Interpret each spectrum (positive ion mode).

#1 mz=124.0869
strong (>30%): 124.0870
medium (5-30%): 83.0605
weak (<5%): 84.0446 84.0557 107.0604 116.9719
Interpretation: The ion is C6H10N3+. Class: Diazines. It comes off at 595 s.
Peak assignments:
124.0870 C6H10N3+ precursor
107.0604 C6H7N2+
84.0557 C3H6N3+
83.0605 C4H7N2+

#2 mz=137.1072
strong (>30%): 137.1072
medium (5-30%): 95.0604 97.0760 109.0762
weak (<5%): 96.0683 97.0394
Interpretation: Ion C8H13N2+, likely [M+H]+ of C8H12N2; structure open. It comes off at 622 s.
Peak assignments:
137.1072 C8H13N2+ precursor
109.0762 C6H9N2+
97.0760 C5H9N2+
95.0604 C5H7N2+

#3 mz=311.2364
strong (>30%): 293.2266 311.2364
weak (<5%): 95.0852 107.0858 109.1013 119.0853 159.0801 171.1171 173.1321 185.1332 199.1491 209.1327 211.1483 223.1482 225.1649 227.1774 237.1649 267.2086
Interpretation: The ion is C22H31O+. It comes off at 464 s.
Peak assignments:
311.2364 C22H31O+ precursor
293.2266 C22H29+
237.1649 C18H21+
225.1649 C17H21+
223.1482 C17H19+
211.1483 C16H19+
209.1327 C16H17+
199.1491 C15H19+
185.1332 C14H17+
173.1321 C13H17+
171.1171 C13H15+
159.0801 C11H11O+
119.0853 C9H11+
109.1013 C8H13+
107.0858 C8H11+
95.0852 C7H11+

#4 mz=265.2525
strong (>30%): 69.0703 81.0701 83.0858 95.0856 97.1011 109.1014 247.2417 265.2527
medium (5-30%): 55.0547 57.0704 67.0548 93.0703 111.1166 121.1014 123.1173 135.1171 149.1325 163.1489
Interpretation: Lipid FA 18:1 (C18H34O2, [M+H-H2O]+), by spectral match. Compound class: fatty acid. It comes off at 501 s.
Peak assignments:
265.2527 C18H33O+ precursor
247.2417 C18H31+
163.1489 C12H19+
149.1325 C11H17+
135.1171 C10H15+
123.1173 C9H15+
121.1014 C9H13+
111.1166 C8H15+
109.1014 C8H13+
97.1011 C7H13+
95.0856 C7H11+
93.0703 C7H9+
83.0858 C6H11+
81.0701 C6H9+
69.0703 C5H9+
67.0548 C5H7+
57.0704 C4H9+
55.0547 C4H7+

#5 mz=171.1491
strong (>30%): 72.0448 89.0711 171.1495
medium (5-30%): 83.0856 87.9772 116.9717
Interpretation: Ion C9H19N2O+, likely [M+H]+ of C9H18N2O; structure open. It comes off at 644 s.
Peak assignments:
171.1495 C9H19N2O+ precursor
89.0711 C3H9N2O+
83.0856 C6H11+
72.0448 C3H6NO+
Chance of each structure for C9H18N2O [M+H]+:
3-Cyclohexyl-1,1-dimethylurea, CN(C)C(=O)NC1CCCCC1: 0.35
3-(cyclohexylamino)propanamide, NC(=O)CCNC1CCCCC1: 0.03
not listed: 0.62

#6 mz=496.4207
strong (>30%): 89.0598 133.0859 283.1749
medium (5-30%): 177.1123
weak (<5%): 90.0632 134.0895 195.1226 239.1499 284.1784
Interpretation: Ion C26H58NO7+, likely [M+NH4]+ of C26H54O7; structure open. Class: Organooxygen compounds. It comes off at 464 s.
Peak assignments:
283.1749 C12H27O7+
Chance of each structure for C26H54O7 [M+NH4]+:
3,6,9,12,15,18-Hexaoxadotriacontan-1-ol, CCCCCCCCCCCCCCOCCOCCOCCOCCOCCOCCO: 0.30
CCCCCCCCCCCCC(C)OCCOCCOCCOCCOCCOCCO (in silico): 0.07
not listed: 0.63

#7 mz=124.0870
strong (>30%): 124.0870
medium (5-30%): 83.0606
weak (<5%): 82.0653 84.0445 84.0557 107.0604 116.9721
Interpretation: The ion is C6H10N3+. Class: Diazines. It comes off at 565 s.
Peak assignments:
124.0870 C6H10N3+ precursor
107.0604 C6H7N2+
84.0557 C3H6N3+
83.0606 C4H7N2+
82.0653 C5H8N+

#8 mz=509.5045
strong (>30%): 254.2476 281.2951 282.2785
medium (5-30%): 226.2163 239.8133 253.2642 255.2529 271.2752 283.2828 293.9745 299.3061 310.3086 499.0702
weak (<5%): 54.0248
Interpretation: Ion C32H65N2O2+, likely [M+H]+ of C32H64N2O2; structure open. Class: Fatty Acyls. It comes off at 613 s.
Peak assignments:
299.3061 C18H39N2O+
282.2785 C18H36NO+
281.2951 C18H37N2+
271.2752 C16H35N2O+
254.2476 C16H32NO+
253.2642 C16H33N2+
226.2163 C14H28NO+
Chance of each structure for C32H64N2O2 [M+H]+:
N-[2-(tetradecanoylamino)ethyl]hexadecanamide, CCCCCCCCCCCCCCCC(=O)NCCNC(=O)CCCCCCCCCCCCC: 0.50
not listed: 0.50

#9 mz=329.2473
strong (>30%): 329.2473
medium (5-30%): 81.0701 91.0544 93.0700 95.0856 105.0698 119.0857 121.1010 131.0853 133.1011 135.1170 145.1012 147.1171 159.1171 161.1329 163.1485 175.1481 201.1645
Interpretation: The ion is C22H33O2+. Class: Fatty Acyls. It comes off at 469 s.
Peak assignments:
329.2473 C22H33O2+ precursor
201.1645 C15H21+
175.1481 C13H19+
163.1485 C12H19+
161.1329 C12H17+
159.1171 C12H15+
147.1171 C11H15+
145.1012 C11H13+
135.1170 C10H15+
133.1011 C10H13+
131.0853 C10H11+
121.1010 C9H13+
119.0857 C9H11+
105.0698 C8H9+
95.0856 C7H11+
93.0700 C7H9+
91.0544 C7H7+
81.0701 C6H9+

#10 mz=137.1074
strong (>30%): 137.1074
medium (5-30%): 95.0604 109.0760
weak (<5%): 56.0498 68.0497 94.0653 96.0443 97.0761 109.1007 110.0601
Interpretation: The ion is C8H13N2+. It comes off at 563 s.
Peak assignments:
137.1074 C8H13N2+ precursor
109.0760 C6H9N2+
97.0761 C5H9N2+
95.0604 C5H7N2+
94.0653 C6H8N+
68.0497 C4H6N+
56.0498 C3H6N+

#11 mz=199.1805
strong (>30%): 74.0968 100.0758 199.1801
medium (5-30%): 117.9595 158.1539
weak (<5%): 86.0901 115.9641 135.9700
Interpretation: Ion C11H23N2O+, likely [M+H]+ of C11H22N2O; structure open. Class: Organic carbonic acids and derivatives. It comes off at 569 s.
Peak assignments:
199.1801 C11H23N2O+ precursor
158.1539 C9H20NO+
100.0758 C5H10NO+
74.0968 C4H12N+
Chance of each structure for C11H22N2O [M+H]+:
3-cyclohexyl-1,1-diethylurea, CCN(CC)C(=O)NC1CCCCC1: 0.35
not listed: 0.65

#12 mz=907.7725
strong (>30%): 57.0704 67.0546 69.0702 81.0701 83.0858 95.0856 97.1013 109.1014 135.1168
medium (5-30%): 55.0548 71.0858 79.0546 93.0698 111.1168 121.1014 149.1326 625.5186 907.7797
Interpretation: Tentative composition C57H104NaO6+. It comes off at 609 s.
Peak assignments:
907.7797 C57H104NaO6+ precursor
149.1326 C11H17+
135.1168 C10H15+
121.1014 C9H13+
111.1168 C8H15+
109.1014 C8H13+
97.1013 C7H13+
95.0856 C7H11+
93.0698 C7H9+
83.0858 C6H11+
81.0701 C6H9+
79.0546 C6H7+
71.0858 C5H11+
69.0702 C5H9+
67.0546 C5H7+
57.0704 C4H9+
55.0548 C4H7+

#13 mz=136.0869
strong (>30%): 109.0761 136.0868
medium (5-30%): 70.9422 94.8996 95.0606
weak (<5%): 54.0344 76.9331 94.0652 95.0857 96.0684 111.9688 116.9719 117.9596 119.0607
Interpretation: The ion is C7H10N3+. It comes off at 478 s.
Peak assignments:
136.0868 C7H10N3+ precursor
119.0607 C7H7N2+
109.0761 C6H9N2+
95.0606 C5H7N2+
94.0652 C6H8N+
54.0344 C3H4N+

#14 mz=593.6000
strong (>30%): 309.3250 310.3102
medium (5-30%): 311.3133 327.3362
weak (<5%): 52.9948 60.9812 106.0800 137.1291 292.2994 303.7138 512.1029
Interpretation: No annotation. It comes off at 557 s.

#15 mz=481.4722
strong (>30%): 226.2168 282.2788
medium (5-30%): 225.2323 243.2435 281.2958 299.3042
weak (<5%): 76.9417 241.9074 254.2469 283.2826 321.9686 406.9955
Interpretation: Ion C30H61N2O2+, likely [M+H]+ of C30H60N2O2; structure open. It comes off at 579 s.
Peak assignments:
282.2788 C18H36NO+
281.2958 C18H37N2+
243.2435 C14H31N2O+
226.2168 C14H28NO+
225.2323 C14H29N2+
Chance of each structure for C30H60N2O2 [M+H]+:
CCCCCCCCCCCCCCCC(=O)NCCNC(=O)CCCCCCCCCCC (in silico): 0.18
not listed: 0.82

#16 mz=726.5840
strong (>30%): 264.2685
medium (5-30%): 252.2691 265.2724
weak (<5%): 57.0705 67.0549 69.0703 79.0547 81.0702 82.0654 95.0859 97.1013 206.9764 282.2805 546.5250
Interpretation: hexosylceramide; HexCer 18:1;O2/18:1; C42H79NO8; [M+H]+. Double-bond positions are not determined. It comes off at 586 s.
Peak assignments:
282.2805 C18H36NO+
264.2685 C18H34N+
252.2691 C17H34N+
95.0859 C7H11+

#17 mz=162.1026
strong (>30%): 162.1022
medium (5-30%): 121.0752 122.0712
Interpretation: The ion is C9H12N3+. It comes off at 623 s.
Peak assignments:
162.1022 C9H12N3+ precursor
122.0712 C6H8N3+
121.0752 C7H9N2+

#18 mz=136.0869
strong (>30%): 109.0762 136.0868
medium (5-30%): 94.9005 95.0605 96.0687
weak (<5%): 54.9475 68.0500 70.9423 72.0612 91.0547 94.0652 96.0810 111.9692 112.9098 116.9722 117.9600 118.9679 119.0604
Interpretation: The ion is C7H10N3+. It comes off at 508 s.
Peak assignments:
136.0868 C7H10N3+ precursor
119.0604 C7H7N2+
109.0762 C6H9N2+
96.0810 C6H10N+
95.0605 C5H7N2+
94.0652 C6H8N+
68.0500 C4H6N+

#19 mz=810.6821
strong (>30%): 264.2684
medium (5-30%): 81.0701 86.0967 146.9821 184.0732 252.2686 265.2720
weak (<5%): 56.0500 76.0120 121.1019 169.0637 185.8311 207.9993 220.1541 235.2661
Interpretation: Head-group and chain ions give hexosylceramide: HexCer 18:1;O2/24:1, C48H91NO8, [M+H]+. Double-bond positions are not determined. It comes off at 558 s.
Peak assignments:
264.2684 C18H34N+
252.2686 C17H34N+
81.0701 C6H9+

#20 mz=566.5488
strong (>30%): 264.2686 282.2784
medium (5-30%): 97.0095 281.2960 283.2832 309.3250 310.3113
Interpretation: Cer 18:1;O2/18:0, C36H71NO3, [M+H]+; ceramide by its class-specific fragments. It comes off at 652 s.
Peak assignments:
310.3113 C20H40NO+
282.2784 C18H36NO+
264.2686 C18H34N+

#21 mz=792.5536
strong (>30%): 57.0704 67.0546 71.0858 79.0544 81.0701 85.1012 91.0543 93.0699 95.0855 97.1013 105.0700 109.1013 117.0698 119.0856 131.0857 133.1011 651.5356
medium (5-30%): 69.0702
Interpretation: The ion is C45H79NO8P+. Class: Glycerophospholipids. It comes off at 524 s.
Peak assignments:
651.5356 C43H71O4+
133.1011 C10H13+
131.0857 C10H11+
119.0856 C9H11+
117.0698 C9H9+
109.1013 C8H13+
105.0700 C8H9+
97.1013 C7H13+
95.0855 C7H11+
93.0699 C7H9+
91.0543 C7H7+
85.1012 C6H13+
81.0701 C6H9+
79.0544 C6H7+
71.0858 C5H11+
69.0702 C5H9+
67.0546 C5H7+
57.0704 C4H9+

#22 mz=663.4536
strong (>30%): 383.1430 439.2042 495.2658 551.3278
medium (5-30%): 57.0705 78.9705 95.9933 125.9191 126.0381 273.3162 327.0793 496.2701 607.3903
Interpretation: Unknown. It comes off at 626 s.

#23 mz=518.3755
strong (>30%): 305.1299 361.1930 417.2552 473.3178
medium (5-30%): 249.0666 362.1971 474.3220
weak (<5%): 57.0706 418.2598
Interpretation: Unassigned. It comes off at 541 s.

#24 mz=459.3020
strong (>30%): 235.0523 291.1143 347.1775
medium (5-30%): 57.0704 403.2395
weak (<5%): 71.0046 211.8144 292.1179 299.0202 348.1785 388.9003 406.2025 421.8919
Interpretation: Ion C28H44O3P+, likely [M+H]+ of C28H43O3P; structure open. Class: Benzene and substituted derivatives. It comes off at 546 s.
Peak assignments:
403.2395 C24H36O3P+
347.1775 C20H28O3P+
291.1143 C16H20O3P+
235.0523 C12H12O3P+
57.0704 C4H9+
Chance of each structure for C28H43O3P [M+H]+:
bis(2,4-ditert-butylphenyl) hydrogen phosphite, CC(C)(C)c1ccc(OP(O)Oc2ccc(C(C)(C)C)cc2C(C)(C)C)c(C(C)(C)C)c1: 0.49
bis(3,5-ditert-butylphenyl) hydrogen phosphite, CC(C)(C)c1cc(OP(O)Oc2cc(C(C)(C)C)cc(C(C)(C)C)c2)cc(C(C)(C)C)c1: 0.03
bis(3,4-ditert-butylphenyl) hydrogen phosphite, CC(C)(C)c1ccc(OP(O)Oc2ccc(C(C)(C)C)c(C(C)(C)C)c2)cc1C(C)(C)C: 0.03
not listed: 0.45

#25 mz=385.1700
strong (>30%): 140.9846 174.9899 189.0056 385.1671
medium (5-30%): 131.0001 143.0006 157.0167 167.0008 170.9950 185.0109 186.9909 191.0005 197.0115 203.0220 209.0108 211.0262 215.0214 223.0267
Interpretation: No confident match or formula. It comes off at 461 s.

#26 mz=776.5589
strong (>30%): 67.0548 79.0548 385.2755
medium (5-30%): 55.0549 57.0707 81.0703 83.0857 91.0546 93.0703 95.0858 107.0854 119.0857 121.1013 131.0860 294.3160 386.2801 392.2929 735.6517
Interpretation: The ion is C45H79NO7P+. Class: Glycerophospholipids. It comes off at 567 s.
Peak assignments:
392.2929 C20H43NO4P+
385.2755 C25H37O3+
294.3160 C20H40N+
131.0860 C10H11+
121.1013 C9H13+
119.0857 C9H11+
107.0854 C8H11+
95.0858 C7H11+
93.0703 C7H9+
91.0546 C7H7+
83.0857 C6H11+
81.0703 C6H9+
79.0548 C6H7+
67.0548 C5H7+
57.0707 C4H9+
55.0549 C4H7+

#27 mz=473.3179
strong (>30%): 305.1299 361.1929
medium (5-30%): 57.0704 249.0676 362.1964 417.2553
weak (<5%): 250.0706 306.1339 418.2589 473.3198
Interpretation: Ion C29H46O3P+, likely [M+H]+ of C29H45O3P; structure open. Class: Benzene and substituted derivatives. It comes off at 542 s.
Peak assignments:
473.3198 C29H46O3P+ precursor
417.2553 C25H38O3P+
361.1929 C21H30O3P+
305.1299 C17H22O3P+
249.0676 C13H14O3P+
57.0704 C4H9+
Chance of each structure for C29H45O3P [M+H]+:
CC(C)(C)c1ccc(OP(C)(=O)Oc2ccc(C(C)(C)C)cc2C(C)(C)C)c(C(C)(C)C)c1: 0.25
bis(2,4-ditert-butylphenyl) methyl phosphite, COP(Oc1ccc(C(C)(C)C)cc1C(C)(C)C)Oc1ccc(C(C)(C)C)cc1C(C)(C)C: 0.14
Cc1cc(C(C)(C)C)c(OP(O)Oc2ccc(C(C)(C)C)cc2C(C)(C)C)c(C(C)(C)C)c1: 0.11
not listed: 0.50

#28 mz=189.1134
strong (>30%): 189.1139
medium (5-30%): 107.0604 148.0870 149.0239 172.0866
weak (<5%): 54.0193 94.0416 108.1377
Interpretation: The ion is C10H13N4+. It comes off at 488 s.
Peak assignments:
189.1139 C10H13N4+ precursor
172.0866 C10H10N3+
148.0870 C8H10N3+
107.0604 C6H7N2+

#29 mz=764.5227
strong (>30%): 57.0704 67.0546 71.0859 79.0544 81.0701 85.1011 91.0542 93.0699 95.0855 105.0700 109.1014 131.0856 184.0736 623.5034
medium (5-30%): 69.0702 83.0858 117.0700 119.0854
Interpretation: The ion is C43H75NO8P+. Class: Glycerophospholipids. It comes off at 522 s.
Peak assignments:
623.5034 C41H67O4+
184.0736 C5H15NO4P+
131.0856 C10H11+
119.0854 C9H11+
117.0700 C9H9+
109.1014 C8H13+
105.0700 C8H9+
95.0855 C7H11+
93.0699 C7H9+
91.0542 C7H7+
85.1011 C6H13+
83.0858 C6H11+
81.0701 C6H9+
79.0544 C6H7+
71.0859 C5H11+
69.0702 C5H9+
67.0546 C5H7+
57.0704 C4H9+

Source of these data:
Organism or sample type: Mus musculus
MS platform: Q Exactive
Preparation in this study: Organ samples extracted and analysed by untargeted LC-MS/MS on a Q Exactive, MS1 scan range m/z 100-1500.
Sex: female
Material: brain
Dataset: ABX 3D Mouse Plates 22-28
Keywords: 3DMouse
